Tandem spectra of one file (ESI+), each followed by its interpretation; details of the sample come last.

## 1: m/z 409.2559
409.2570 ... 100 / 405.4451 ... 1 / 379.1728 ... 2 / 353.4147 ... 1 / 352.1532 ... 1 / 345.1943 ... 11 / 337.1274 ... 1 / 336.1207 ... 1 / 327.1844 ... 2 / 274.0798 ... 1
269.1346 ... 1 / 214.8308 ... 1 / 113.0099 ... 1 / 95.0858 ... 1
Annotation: No confident match or formula. CE 27.5.

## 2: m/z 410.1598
410.1611 ... 100 = precursor / 395.1377 ... 6 = C22H21NO6+• / 394.1305 ... 8 = C22H20NO6+ (loss of CH4) / 380.1585 ... 2 / 380.1126 ... 35 = C21H18NO6+ (loss of C2H6) / 366.1344 ... 6 = C21H20NO5+ (loss of C2H4O) / 352.1189 ... 8 = C20H18NO5+ (loss of C3H6O) / 336.1225 ... 25 = C20H18NO4+ (loss of C3H6O2) / 336.0863 ... 2 = C19H14NO5+ (loss of C4H10O) / 335.1158 ... 1
334.1084 ... 5 = C20H16NO4+ (loss of C3H8O2) / 322.1072 ... 25 = C19H16NO4+ (loss of C4H8O2) / 320.0929 ... 1 / 307.1200 ... 55 = C19H17NO3+• / 292.1004 ... 1 / 291.0879 ... 1 / 263.0915 ... 1 / 196.9153 ... 1 / 135.8517 ... 1 / 105.9759 ... 1
52.9937 ... 1
Annotation: Ion formula C23H24NO6+; adduct and structure open. Estimated probability 0.99. CE 27.5.

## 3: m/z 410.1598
410.1611 ... 100 = precursor / 395.1377 ... 6 = C22H21NO6+• / 394.1305 ... 8 = C22H20NO6+ (loss of CH4) / 380.1585 ... 2 / 380.1126 ... 35 = C21H18NO6+ (loss of C2H6) / 366.1344 ... 6 = C21H20NO5+ (loss of C2H4O) / 352.1189 ... 8 = C20H18NO5+ (loss of C3H6O) / 336.1225 ... 25 = C20H18NO4+ (loss of C3H6O2) / 336.0863 ... 2 = C19H14NO5+ (loss of C4H10O) / 335.1158 ... 1
334.1084 ... 5 = C20H16NO4+ (loss of C3H8O2) / 322.1072 ... 25 = C19H16NO4+ (loss of C4H8O2) / 320.0929 ... 1 / 307.1200 ... 55 = C19H17NO3+• / 292.1004 ... 1 / 291.0879 ... 1 / 263.0915 ... 1 / 196.9153 ... 1 / 135.8517 ... 1 / 105.9759 ... 1
52.9937 ... 1
Annotation: Ion formula C23H24NO6+; adduct and structure open. Estimated probability 0.99. CE 27.5.

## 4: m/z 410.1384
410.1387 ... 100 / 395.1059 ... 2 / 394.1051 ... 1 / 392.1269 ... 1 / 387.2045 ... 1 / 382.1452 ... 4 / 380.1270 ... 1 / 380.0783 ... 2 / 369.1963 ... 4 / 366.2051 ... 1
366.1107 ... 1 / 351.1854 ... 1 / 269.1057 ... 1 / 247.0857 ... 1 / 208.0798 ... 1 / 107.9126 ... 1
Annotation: No confident match or formula. CE 27.5.

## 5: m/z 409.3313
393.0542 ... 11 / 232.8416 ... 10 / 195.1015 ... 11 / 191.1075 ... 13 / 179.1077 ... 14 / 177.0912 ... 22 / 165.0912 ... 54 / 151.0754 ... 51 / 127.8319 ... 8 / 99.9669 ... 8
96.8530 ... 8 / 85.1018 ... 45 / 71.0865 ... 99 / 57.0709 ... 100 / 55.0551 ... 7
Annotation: No annotation. CE 27.5.

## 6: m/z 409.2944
409.2952 ... 100 = precursor / 391.2838 ... 9 = C24H39O4+ (loss of H2O) / 335.2563 ... 3 / 317.2473 ... 54 = C21H33O2+ (loss of C3H8O3) / 289.2528 ... 3 / 261.1870 ... 2 / 195.1219 ... 2 / 191.1434 ... 12 = C13H19O+ / 177.1269 ... 3 / 165.1274 ... 86 = C11H17O+
163.1120 ... 8 = C11H15O+ / 154.1226 ... 4 / 147.1171 ... 3 / 145.1017 ... 4 = C11H13+ / 143.0875 ... 2 / 137.1329 ... 2 / 135.1166 ... 3 / 133.1007 ... 3 / 123.1168 ... 2 / 121.1015 ... 7 = C9H13+
121.0650 ... 7 = C8H9O+ / 119.0859 ... 8 = C9H11+ / 109.1017 ... 8 = C8H13+ / 109.0652 ... 17 = C7H9O+ / 107.0860 ... 11 = C8H11+ / 105.0703 ... 9 = C8H9+ / 99.0809 ... 3 / 95.0861 ... 4 = C7H11+ / 95.0498 ... 4 = C6H7O+ / 93.0704 ... 10 = C7H9+
83.0863 ... 4 = C6H11+ / 81.0705 ... 16 = C6H9+ / 79.0550 ... 2 / 71.0863 ... 10 = C5H11+ / 69.0707 ... 11 = C5H9+ / 67.0550 ... 4 = C5H7+
Annotation: Ion formula C24H41O5+; adduct and structure open. Likely class: Fatty Acyls. Estimated probability 0.99. CE 27.5.

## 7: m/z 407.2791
407.2810 ... 100 = precursor / 389.2685 ... 37 = C24H37O4+ (loss of H2O) / 371.2569 ... 22 = C24H35O3+ (loss of 2 H2O) / 353.2471 ... 7 = C24H33O2+ (loss of 3 H2O) / 317.2481 ... 7 = C21H33O2+ (loss of C3H6O3) / 175.1490 ... 6 = C13H19+ / 161.1326 ... 7 = C12H17+ / 155.0107 ... 7 / 149.1327 ... 9 = C11H17+ / 147.1171 ... 8 = C11H15+
145.1008 ... 11 = C11H13+ / 135.1168 ... 9 = C10H15+ / 133.1011 ... 9 = C10H13+ / 131.0861 ... 11 = C10H11+ / 121.1016 ... 11 = C9H13+ / 119.0859 ... 24 = C9H11+ / 117.0703 ... 6 = C9H9+ / 109.1017 ... 25 = C8H13+ / 107.0860 ... 23 = C8H11+ / 105.0703 ... 28 = C8H9+
98.9847 ... 8 / 97.0655 ... 7 = C6H9O+ / 95.0862 ... 44 = C7H11+ / 93.0704 ... 34 = C7H9+ / 91.0546 ... 19 = C7H7+ / 83.0864 ... 19 = C6H11+ / 81.0708 ... 54 = C6H9+ / 81.0343 ... 7 = C5H5O+ / 79.0550 ... 10 = C6H7+ / 71.0864 ... 8 = C5H11+
71.0498 ... 7 = C4H7O+ / 69.0707 ... 20 = C5H9+ / 69.0343 ... 7 = C4H5O+ / 67.0551 ... 44 = C5H7+ / 57.0708 ... 8 = C4H9+ / 55.0552 ... 19 = C4H7+
Annotation: Ion formula C24H39O5+; adduct and structure open. Estimated probability 1.00. CE 27.5.

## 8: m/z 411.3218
411.3227 ... 26 = precursor / 394.2955 ... 6 = C23H40NO4+ (loss of NH3) / 393.3105 ... 7 = C23H41N2O3+ (loss of H2O) / 392.0071 ... 2 / 375.2995 ... 3 / 337.1268 ... 2 / 336.1235 ... 12 / 321.1005 ... 2 / 320.0923 ... 3 / 227.2116 ... 2
216.1840 ... 1 / 213.1964 ... 2 / 212.1653 ... 1 / 210.1865 ... 5 / 199.1810 ... 27 = C11H23N2O+ / 196.1694 ... 8 = C12H22NO+ / 182.1540 ... 100 = C11H20NO+ / 181.1701 ... 6 = C11H21N2+ / 166.1596 ... 3 / 164.1438 ... 2
156.8678 ... 1 / 149.1329 ... 2 / 147.1167 ... 2 / 135.1167 ... 2 / 121.1013 ... 2 / 107.0857 ... 2 / 95.0861 ... 5 = C7H11+ / 93.0707 ... 5 = C7H9+ / 91.0546 ... 2 / 84.0815 ... 2
81.0707 ... 6 = C6H9+ / 79.0550 ... 2 / 69.0708 ... 5 = C5H9+ / 67.0552 ... 2 / 56.0503 ... 1 / 55.0553 ... 2
Annotation: Ion C23H43N2O4+, likely [M+H]+ of C23H42N2O4; structure open. Estimated probability 0.80. CE 27.5.

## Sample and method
Organism listed for the study: Coptis chinensis
Acquired on: Q Exactive
Study: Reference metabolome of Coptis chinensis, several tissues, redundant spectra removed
